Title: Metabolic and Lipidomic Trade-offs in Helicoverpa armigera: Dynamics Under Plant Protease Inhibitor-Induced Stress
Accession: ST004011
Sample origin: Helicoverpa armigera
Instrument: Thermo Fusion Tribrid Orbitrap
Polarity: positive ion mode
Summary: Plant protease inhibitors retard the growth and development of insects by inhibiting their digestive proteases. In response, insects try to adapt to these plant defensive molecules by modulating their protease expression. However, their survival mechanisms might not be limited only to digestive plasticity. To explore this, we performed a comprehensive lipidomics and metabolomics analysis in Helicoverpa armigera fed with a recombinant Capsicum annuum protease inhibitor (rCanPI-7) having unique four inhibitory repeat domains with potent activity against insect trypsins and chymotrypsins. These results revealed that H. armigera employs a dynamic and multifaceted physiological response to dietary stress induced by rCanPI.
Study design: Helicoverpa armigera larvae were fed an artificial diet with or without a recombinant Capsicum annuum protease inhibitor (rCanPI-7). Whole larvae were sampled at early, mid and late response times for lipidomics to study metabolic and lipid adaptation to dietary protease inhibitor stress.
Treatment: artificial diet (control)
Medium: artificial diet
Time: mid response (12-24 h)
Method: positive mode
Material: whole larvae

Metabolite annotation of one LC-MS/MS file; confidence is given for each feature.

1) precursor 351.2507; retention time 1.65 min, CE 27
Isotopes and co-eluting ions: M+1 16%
79.054,0.17 <C6H7+>; 81.070,0.44 <C6H9+>; 83.085,0.18 <C6H11+>; 91.054,0.27 <C7H7+>; 93.069,0.74 <C7H9+>; 95.049,0.42 <C6H7O+>; 95.085,0.53 <C7H11+>; 97.064,0.16 <C6H9O+>; 99.080,0.29 <C6H11O+>; 105.069,0.30 <C8H9+>; 107.085,0.67 <C8H11+>; 109.101,0.45 <C8H13+>; 119.085,0.42 <C9H11+>; 121.100,0.46 <C9H13+>; 125.095,0.21 <C8H13O+>; 133.101,0.48 <C10H13+>; 135.116,0.55 <C10H15+>; 145.100,0.19 <C11H13+>; 147.116,0.34 <C11H15+>; 149.131,0.30 <C11H17+>; 151.111,0.89 <C10H15O+>; 161.132,0.46 <C12H17+>; 179.142,1.00 <C12H19O+>; 185.131,0.16 <C14H17+>; 249.220,0.18 <C17H29O+>; 259.203,0.31 <C18H27O+ loss of C3H8O3>; 277.214,0.75 <C18H29O2+ loss of C3H6O2>; 351.251,0.39 <C21H35O4+ (precursor)>
Result: The ion is C21H35O4+.

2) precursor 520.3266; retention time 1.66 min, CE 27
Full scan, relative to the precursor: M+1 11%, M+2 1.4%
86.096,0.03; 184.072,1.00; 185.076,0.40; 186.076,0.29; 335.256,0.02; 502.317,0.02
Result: Unassigned.

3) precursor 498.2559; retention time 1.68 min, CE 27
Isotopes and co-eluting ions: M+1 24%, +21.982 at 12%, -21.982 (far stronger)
81.069,0.02; 95.085,0.03; 109.101,0.02; 120.965,0.66; 145.997,0.05 <C2H6NNaO3P+>; 164.007,0.82 <C2H8NNaO4P+>; 195.002,0.04; 335.256,1.00; 357.237,0.42 <C21H34NaO3+>; 437.203,0.03; 455.214,0.88 <C21H37NaO7P+ loss of C2H5N>; 498.256,0.14 <C23H42NNaO7P+ (precursor)>
Result: C23H42NNaO7P+; most likely C23H42NO7P as [M+Na]+. No structure assigned. Likely class: Glycerophospholipids.

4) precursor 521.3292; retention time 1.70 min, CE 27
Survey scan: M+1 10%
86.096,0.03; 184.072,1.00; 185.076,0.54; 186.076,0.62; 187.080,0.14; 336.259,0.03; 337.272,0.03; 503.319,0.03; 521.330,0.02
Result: No confident match or formula.

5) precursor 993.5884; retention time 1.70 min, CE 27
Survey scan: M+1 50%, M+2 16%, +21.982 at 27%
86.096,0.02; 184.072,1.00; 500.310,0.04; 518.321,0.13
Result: Unknown.

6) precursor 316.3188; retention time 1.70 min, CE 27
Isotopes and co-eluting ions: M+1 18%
85.101,0.02 <C6H13+>; 88.075,0.08; 102.091,0.01; 106.086,0.26; 254.282,0.01 <C17H36N+ loss of C2H6O2>; 298.307,0.01 <C19H40NO+ loss of H2O>; 316.319,1.00 <C19H42NO2+ (precursor)>
Result: The ion is C19H42NO2+.

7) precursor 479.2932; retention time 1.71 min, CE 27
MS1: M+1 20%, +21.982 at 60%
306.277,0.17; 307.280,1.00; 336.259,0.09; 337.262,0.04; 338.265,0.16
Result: No annotation.

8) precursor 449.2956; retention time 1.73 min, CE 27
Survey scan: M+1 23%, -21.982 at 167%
123.052,0.01 <C4H8N2NaO+>; 151.047,0.02 <C5H8N2NaO2+>; 152.031,0.04 <C5H7NNaO3+>; 169.057,0.06 <C5H10N2NaO3+>; 302.243,0.06 <C18H33NNaO+>; 303.226,0.01; 321.238,0.02; 404.274,0.03 <C22H39NNaO4+ loss of CH3NO>; 431.284,0.02 <C23H40N2NaO4+ loss of H2O>; 432.269,0.11 <C23H39NNaO5+ loss of NH3>; 449.295,1.00 <C23H42N2NaO5+ (precursor)>
Result: C23H42N2NaO5+; most likely C23H42N2O5 as [M+Na]+. No structure assigned. Likely class: Carboxylic acids and derivatives.
Possible structures for C23H42N2O5 [M+Na]+ (probability): CCCCCCCCCC(=O)CCCCCCCC(=O)NC(CCC(N)=O)C(=O)O (in silico) 0.04 | CCCCCCCC(=O)CCCCCCCCCC(=O)NC(CCC(N)=O)C(=O)O (in silico) 0.03 | CCCCCCCCC(=O)CCCCCCCCC(=O)NC(CCC(N)=O)C(=O)O (in silico) 0.03 | none of these 0.90

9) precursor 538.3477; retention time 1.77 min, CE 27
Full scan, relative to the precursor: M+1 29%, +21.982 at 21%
86.096,0.04; 104.106,0.24 <C5H14NO+>; 184.072,1.00 <C5H15NO4P+>; 520.336,0.06 <C26H51NO7P+ loss of H2O>; 538.347,0.11 <C26H53NO8P+ (precursor)>
Result: C26H53NO8P+; most likely C26H52NO8P as [M+H]+. No structure assigned. Likely class: Glycerophospholipids.

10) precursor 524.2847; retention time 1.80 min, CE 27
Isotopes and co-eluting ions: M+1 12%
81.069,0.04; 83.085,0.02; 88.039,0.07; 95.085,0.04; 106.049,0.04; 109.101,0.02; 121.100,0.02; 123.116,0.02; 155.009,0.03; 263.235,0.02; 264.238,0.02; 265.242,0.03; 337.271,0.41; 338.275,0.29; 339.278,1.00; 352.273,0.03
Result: Not annotated.

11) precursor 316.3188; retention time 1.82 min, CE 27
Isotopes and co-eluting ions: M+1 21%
85.101,0.01 <C6H13+>; 88.075,0.07; 106.086,0.21; 298.308,0.02 <C19H40NO+ loss of H2O>; 316.319,1.00 <C19H42NO2+ (precursor)>
Result: The ion is C19H42NO2+.

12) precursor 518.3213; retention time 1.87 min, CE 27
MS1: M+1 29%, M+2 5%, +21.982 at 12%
86.096,0.03; 104.106,0.25 <C5H14NO+>; 184.072,1.00 <C5H15NO4P+>; 500.311,0.05 <C26H47NO6P+ loss of H2O>; 518.321,0.07 <C26H49NO7P+ (precursor)>
Result: Level 3: LPC 18:3 | C26H48NO7P | [M+H]+. Double-bond position and branching are not determined.

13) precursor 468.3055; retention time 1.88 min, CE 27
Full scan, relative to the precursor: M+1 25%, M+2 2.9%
104.107,0.03; 184.072,1.00 <C5H15NO4P+>
Result: The ion is C22H47NO7P+. Likely class: Glycerophospholipids.

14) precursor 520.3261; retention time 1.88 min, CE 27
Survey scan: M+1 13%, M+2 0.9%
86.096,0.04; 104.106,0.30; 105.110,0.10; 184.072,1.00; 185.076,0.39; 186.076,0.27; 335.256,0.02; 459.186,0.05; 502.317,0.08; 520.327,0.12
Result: Unassigned.

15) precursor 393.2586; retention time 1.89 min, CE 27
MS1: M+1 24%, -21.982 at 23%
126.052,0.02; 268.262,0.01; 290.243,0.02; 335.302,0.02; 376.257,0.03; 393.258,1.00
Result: No annotation.

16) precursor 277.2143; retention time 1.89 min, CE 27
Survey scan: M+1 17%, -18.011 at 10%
79.054,0.34 <C6H7+>; 81.069,0.53 <C6H9+>; 91.054,0.19 <C7H7+>; 93.069,1.00 <C7H9+>; 95.085,0.55 <C7H11+>; 99.080,0.17 <C6H11O+>; 105.069,0.29 <C8H9+>; 107.085,0.81 <C8H11+>; 109.100,0.20 <C8H13+>; 111.080,0.15 <C7H11O+>; 119.085,0.33 <C9H11+>; 121.101,0.53 <C9H13+>; 131.085,0.16 <C10H11+>; 133.100,0.32 <C10H13+>; 135.116,0.58 <C10H15+>; 145.100,0.22 <C11H13+>; 147.116,0.29 <C11H15+>; 149.132,0.34 <C11H17+>; 151.111,0.16 <C10H15O+>; 159.116,0.18 <C12H15+>; 161.131,0.30 <C12H17+>; 163.111,0.28 <C11H15O+>; 175.147,0.17 <C13H19+>; 217.157,0.43 <C15H21O+ loss of C3H8O>; 235.168,0.23 <C15H23O2+ loss of C3H6>; 241.193,0.17 <C18H25+ loss of 2 H2O>; 259.204,0.27 <C18H27O+ loss of H2O>; 277.214,0.72 <C18H29O2+ (precursor)>
Result: The ion is C18H29O2+.

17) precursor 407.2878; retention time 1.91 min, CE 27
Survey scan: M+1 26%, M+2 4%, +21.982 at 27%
81.069,0.03 <C6H9+>; 83.060,0.10 <C4H7N2+>; 84.044,0.15 <C4H6NO+>; 93.069,0.03 <C7H9+>; 95.085,0.04 <C7H11+>; 101.070,0.09 <C4H9N2O+>; 102.054,0.04 <C4H8NO2+>; 107.085,0.03 <C8H11+>; 109.101,0.03 <C8H13+>; 121.101,0.06 <C9H13+>; 129.065,0.50 <C5H9N2O2+>; 130.049,1.00 <C5H8NO3+>; 135.116,0.05 <C10H15+>; 147.076,0.47 <C5H11N2O3+>; 149.131,0.03 <C11H17+>; 161.131,0.02; 243.209,0.02 <C18H27+>; 261.220,0.07 <C18H29O+>
Result: [M+H]+ of FA 18:3 amide of glutamine, C23H38N2O4; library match, given at the level the spectrum supports. (N-acyl amide)

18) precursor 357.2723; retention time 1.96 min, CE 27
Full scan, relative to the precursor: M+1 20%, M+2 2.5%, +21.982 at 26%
83.060,0.09 <C4H7N2+>; 84.044,0.13 <C4H6NO+>; 95.085,0.04 <C7H11+>; 101.070,0.07 <C4H9N2O+>; 102.054,0.02 <C4H8NO2+>; 129.065,0.40 <C5H9N2O2+>; 130.049,1.00 <C5H8NO3+>; 147.076,0.35 <C5H11N2O3+>; 211.204,0.03 <C14H27O+>; 228.231,0.11 <C14H30NO+>
Result: Putatively Gln-C14:0 (C19H36N2O4, [M+H]+): C(CC(NC(=O)CCCCCCCCCCCCC)C(=O)O)C(N)=O The spectrum does not place double bonds or branches.

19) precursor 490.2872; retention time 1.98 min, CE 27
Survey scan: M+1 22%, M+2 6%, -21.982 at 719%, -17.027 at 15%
86.096,0.09 <C5H12N+>; 89.059,0.02; 104.106,0.60 <C5H14NO+>; 146.981,0.34 <C2H5NaO4P+>; 160.049,0.09; 192.075,0.07; 207.100,0.05; 227.199,0.04; 285.240,0.23 <C17H33O3+>; 337.272,0.03; 431.214,1.00 <C19H37NaO7P+ loss of C3H9N>; 458.298,0.22; 490.287,0.15 <C22H46NNaO7P+ (precursor)>
Result: LPC 14:0, C22H46NO7P, [M+Na]+ (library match). Compound class: lysophosphatidylcholine.

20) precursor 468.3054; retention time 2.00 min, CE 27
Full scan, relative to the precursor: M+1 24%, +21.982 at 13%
86.096,0.03 <C5H12N+>; 104.106,0.34 <C5H14NO+>; 184.072,1.00 <C5H15NO4P+>; 285.241,0.02 <C17H33O3+>; 450.295,0.07 <C22H45NO6P+ loss of H2O>; 468.306,0.09 <C22H47NO7P+ (precursor)>
Result: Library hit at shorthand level: LPC 14:0 | C22H46NO7P | [M+H]+.

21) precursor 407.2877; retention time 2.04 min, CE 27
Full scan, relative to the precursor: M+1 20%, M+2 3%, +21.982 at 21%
81.069,0.03 <C6H9+>; 83.060,0.11 <C4H7N2+>; 84.044,0.15 <C4H6NO+>; 93.069,0.03 <C7H9+>; 95.085,0.04 <C7H11+>; 101.070,0.07 <C4H9N2O+>; 102.054,0.03 <C4H8NO2+>; 107.085,0.03 <C8H11+>; 119.085,0.02 <C9H11+>; 121.100,0.06 <C9H13+>; 129.065,0.49 <C5H9N2O2+>; 130.049,1.00 <C5H8NO3+>; 133.100,0.02 <C10H13+>; 135.116,0.05 <C10H15+>; 147.075,0.41 <C5H11N2O3+>; 147.116,0.02 <C11H15+>; 149.131,0.04 <C11H17+>; 161.131,0.03; 243.209,0.03 <C18H27+>; 261.219,0.07 <C18H29O+>; 339.189,0.04
Result: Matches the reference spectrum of FA 18:3 amide of glutamine: C23H38N2O4, ion [M+H]+.

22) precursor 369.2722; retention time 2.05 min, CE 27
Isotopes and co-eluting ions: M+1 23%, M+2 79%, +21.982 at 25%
81.069,0.02; 83.060,0.07 <C4H7N2+>; 83.085,0.02; 84.044,0.13 <C4H6NO+>; 93.069,0.03; 95.085,0.02; 97.064,0.03; 101.070,0.10 <C4H9N2O+>; 102.054,0.02; 107.085,0.03; 109.100,0.03; 121.100,0.11 <C9H13+>; 123.116,0.04 <C9H15+>; 129.065,0.42 <C5H9N2O2+>; 130.049,1.00 <C5H8NO3+>; 135.116,0.07 <C10H15+>; 147.076,0.46 <C5H11N2O3+>; 149.131,0.03; 205.194,0.11 <C15H25+>; 223.205,0.05 <C15H27O+>; 240.231,0.07 <C15H30NO+>
Result: C20H37N2O4+; most likely C20H36N2O4 as [M+H]+. No structure assigned.
